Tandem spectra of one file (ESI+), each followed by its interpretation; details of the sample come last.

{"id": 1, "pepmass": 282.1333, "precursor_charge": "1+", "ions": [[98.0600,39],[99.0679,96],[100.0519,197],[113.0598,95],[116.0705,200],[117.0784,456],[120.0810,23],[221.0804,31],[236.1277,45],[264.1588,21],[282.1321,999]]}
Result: Ion C14H20NO5+, likely [M+H]+ of C14H19NO5; structure open. tR 2.1 min.
Peak assignments: 98.0600 = C5H8NO+ | 113.0598 = C6H9O2+ | 116.0705 = C5H10NO2+ | 120.0810 = C8H10N+ | 221.0804 = C12H13O4+ (C2H7NO lost) | 236.1277 = C13H18NO3+ (CH2O2 lost) | 282.1321 = precursor

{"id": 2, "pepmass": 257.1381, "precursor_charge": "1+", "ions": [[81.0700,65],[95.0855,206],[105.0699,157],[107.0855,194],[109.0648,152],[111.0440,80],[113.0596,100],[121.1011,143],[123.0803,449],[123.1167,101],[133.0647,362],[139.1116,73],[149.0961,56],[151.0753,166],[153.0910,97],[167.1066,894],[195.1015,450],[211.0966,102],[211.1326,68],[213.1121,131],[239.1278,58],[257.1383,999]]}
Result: Ion formula probably C13H21O5+. tR 2.5 min.
Peak assignments: 81.0700 = C6H9+ | 95.0855 = C7H11+ | 105.0699 = C8H9+ | 107.0855 = C8H11+ | 109.0648 = C7H9O+ | 111.0440 = C6H7O2+ | 113.0596 = C6H9O2+ | 121.1011 = C9H13+ | 123.0803 = C8H11O+ | 123.1167 = C9H15+ | 133.0647 = C9H9O+ | 139.1116 = C9H15O+ | 149.0961 = C10H13O+ | 151.0753 = C9H11O2+ | 153.0910 = C9H13O2+ | 167.1066 = C10H15O2+ (C3H6O3 lost) | 195.1015 = C11H15O3+ (C2H6O2 lost) | 211.0966 = C11H15O4+ (C2H6O lost) | 211.1326 = C12H19O3+ (CH2O2 lost) | 213.1121 = C11H17O4+ (C2H4O lost) | 239.1278 = C13H19O4+ (H2O lost) | 257.1383 = precursor

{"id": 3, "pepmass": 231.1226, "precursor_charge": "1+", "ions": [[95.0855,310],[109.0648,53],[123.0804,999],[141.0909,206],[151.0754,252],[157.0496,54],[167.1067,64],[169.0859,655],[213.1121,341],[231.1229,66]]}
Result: Ion C11H19O5+, likely [M+H]+ of C11H18O5; structure open. tR 2.6 min.
Peak assignments: 95.0855 = C7H11+ | 109.0648 = C7H9O+ | 123.0804 = C8H11O+ | 141.0909 = C8H13O2+ (C3H6O3 lost) | 151.0754 = C9H11O2+ (C2H8O3 lost) | 157.0496 = C7H9O4+ (C4H10O lost) | 167.1067 = C10H15O2+ (CH2O2 + H2O lost) | 169.0859 = C9H13O3+ (C2H6O2 lost) | 213.1121 = C11H17O4+ (H2O lost) | 231.1229 = precursor

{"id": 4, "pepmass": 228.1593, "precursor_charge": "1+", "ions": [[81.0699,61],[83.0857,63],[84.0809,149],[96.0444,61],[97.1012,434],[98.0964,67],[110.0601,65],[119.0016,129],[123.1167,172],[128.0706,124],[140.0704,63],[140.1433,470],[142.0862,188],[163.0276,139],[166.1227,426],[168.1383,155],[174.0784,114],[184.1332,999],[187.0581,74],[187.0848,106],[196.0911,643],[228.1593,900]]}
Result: Composition C12H22NO3+; not identified further. tR 2.7 min.
Peak assignments: 81.0699 = C6H9+ | 83.0857 = C6H11+ | 84.0809 = C5H10N+ | 96.0444 = C5H6NO+ | 97.1012 = C7H13+ | 98.0964 = C6H12N+ | 110.0601 = C6H8NO+ | 123.1167 = C9H15+ | 128.0706 = C6H10NO2+ | 140.0704 = C7H10NO2+ (C5H12O lost) | 140.1433 = C9H18N+ (C3H4O3 lost) | 142.0862 = C7H12NO2+ (C5H10O lost) | 166.1227 = C10H16NO+ (C2H6O2 lost) | 168.1383 = C10H18NO+ (C2H4O2 lost) | 184.1332 = C10H18NO2+ (C2H4O lost) | 228.1593 = precursor

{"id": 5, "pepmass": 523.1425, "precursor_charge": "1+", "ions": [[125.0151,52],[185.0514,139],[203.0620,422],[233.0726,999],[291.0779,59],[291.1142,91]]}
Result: No confident match or formula. tR 2.5 min.

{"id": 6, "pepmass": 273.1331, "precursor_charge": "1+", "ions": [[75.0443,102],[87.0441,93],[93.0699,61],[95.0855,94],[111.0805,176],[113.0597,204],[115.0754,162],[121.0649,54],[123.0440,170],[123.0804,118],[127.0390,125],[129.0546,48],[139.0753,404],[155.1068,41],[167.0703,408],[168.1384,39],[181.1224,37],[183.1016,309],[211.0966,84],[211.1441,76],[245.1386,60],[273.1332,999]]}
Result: Ion formula probably C13H21O6+. tR 2.2 min.
Peak assignments: 75.0443 = C3H7O2+ | 87.0441 = C4H7O2+ | 93.0699 = C7H9+ | 95.0855 = C7H11+ | 111.0805 = C7H11O+ | 113.0597 = C6H9O2+ | 115.0754 = C6H11O2+ | 121.0649 = C8H9O+ | 123.0440 = C7H7O2+ | 123.0804 = C8H11O+ | 127.0390 = C6H7O3+ | 129.0546 = C6H9O3+ | 139.0753 = C8H11O2+ | 155.1068 = C9H15O2+ | 167.0703 = C9H11O3+ | 181.1224 = C11H17O2+ (C2H4O4 lost) | 183.1016 = C10H15O3+ (C3H6O3 lost) | 211.0966 = C11H15O4+ (C2H6O2 lost) | 245.1386 = C12H21O5+ (CO lost) | 273.1332 = precursor

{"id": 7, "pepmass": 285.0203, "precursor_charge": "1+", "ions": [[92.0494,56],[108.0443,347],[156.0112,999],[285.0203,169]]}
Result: [M+H]+, C10H9ClN4O2S, Nc1ccc(S(=O)(=O)Nc2ccc(Cl)nn2)cc1, Sulfachloropyridazine [level 2]. tR 2.2 min.
Peak assignments: 92.0494 = C6H6N+ (*c1ccc(N)cc1) | 108.0443 = C6H6NO+ | 156.0112 = C6H6NO2S+ (*S(=O)(=O)c1ccc(N)cc1) | 285.0203 = precursor

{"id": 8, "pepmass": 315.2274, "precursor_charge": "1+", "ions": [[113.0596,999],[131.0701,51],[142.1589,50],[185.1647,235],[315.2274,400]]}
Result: Composition C16H31N2O4+; not identified further. tR 2.8 min.
Peak assignments: 113.0596 = C6H9O2+ | 131.0701 = C6H11O3+ | 142.1589 = C9H20N+ | 185.1647 = C10H21N2O+ | 315.2274 = precursor

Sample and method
Sample origin: Homo sapiens
Acquired on: Q Exactive
Preparation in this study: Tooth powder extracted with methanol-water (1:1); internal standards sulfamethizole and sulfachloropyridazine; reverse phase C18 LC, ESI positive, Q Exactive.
Material: tooth powder
Extract: methanol-water (1:1)
Method: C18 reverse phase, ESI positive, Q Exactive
Clinical group: no disease reported
Title: phase2 1000 teeth
